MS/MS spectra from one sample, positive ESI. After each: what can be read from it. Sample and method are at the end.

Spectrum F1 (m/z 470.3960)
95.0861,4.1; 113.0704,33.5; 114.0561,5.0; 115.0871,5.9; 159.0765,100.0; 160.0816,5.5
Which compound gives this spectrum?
C26H52N3O4+; most likely C26H51N3O4 as [M+H]+. No structure assigned. Likely class: Carboxylic acids and derivatives. It comes off at 8.6 min.
Peak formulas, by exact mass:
  m/z 95.0861 C7H11+
  m/z 113.0704 C5H9N2O+
  m/z 115.0871 C5H11N2O+
  m/z 159.0765 C6H11N2O3+
Structure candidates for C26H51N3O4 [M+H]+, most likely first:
  Citrulline-C20:0, CCCCCCCCCCCCCCCCCCCC(=O)NC(CCCNC(N)=O)C(=O)O (in silico) (0.11)
  none of these (0.89)

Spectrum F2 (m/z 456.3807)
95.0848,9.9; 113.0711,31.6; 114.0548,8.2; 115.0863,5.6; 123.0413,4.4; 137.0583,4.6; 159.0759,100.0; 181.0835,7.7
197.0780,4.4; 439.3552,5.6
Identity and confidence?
[M+H]+ of C25H49N3O4. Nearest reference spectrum Citrulline-C19:0, CCCCCCCCCCCCCCCCCCC(=O)NC(CCCNC(N)=O)C(=O)O; the fit is partial, so an isomer is as likely. Chain isomers are possible. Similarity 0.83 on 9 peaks. It comes off at 8.3 min.
Peak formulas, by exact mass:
  m/z 95.0848 C7H11+
  m/z 113.0711 C5H9N2O+
  m/z 114.0548 C5H8NO2+
  m/z 115.0863 C5H11N2O+
  m/z 159.0759 C6H11N2O3+

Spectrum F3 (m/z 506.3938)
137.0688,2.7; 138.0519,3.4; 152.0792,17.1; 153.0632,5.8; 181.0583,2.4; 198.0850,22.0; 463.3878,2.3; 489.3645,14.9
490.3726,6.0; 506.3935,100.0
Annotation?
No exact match. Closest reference: Citrulline-C15:0, CCCCCCCCCCCCCCC(=O)NC(CCCNC(N)=O)C(=O)O ([M+Na]+ 422.2989), shifted by +84.0939 (+C6H12). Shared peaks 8, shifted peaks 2. So [M+Na]+ of C27H53N3O4. Treat the relationship as a lead only. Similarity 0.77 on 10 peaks. It comes off at 8.9 min.
Peak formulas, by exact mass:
  m/z 137.0688 C5H10N2NaO+
  m/z 138.0519 C5H9NNaO2+
  m/z 152.0792 C5H11N3NaO+
  m/z 153.0632 C5H10N2NaO2+
  m/z 181.0583 C6H10N2NaO3+
  m/z 198.0850 C6H13N3NaO3+
  m/z 463.3878 C26H52N2NaO3+ (loss of HNCO)
  m/z 489.3645 C27H50N2NaO4+ (loss of NH3)
  m/z 506.3935 precursor

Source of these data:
Instrument: maXis
This injection: material: synthetic N-acyl amide mixture from C21:0 fatty acid; method: LC-MS/MS positive mode, maXis Q-ToF; run type: standard
Dataset: Synthetic mixtures of acyl amides
Accession: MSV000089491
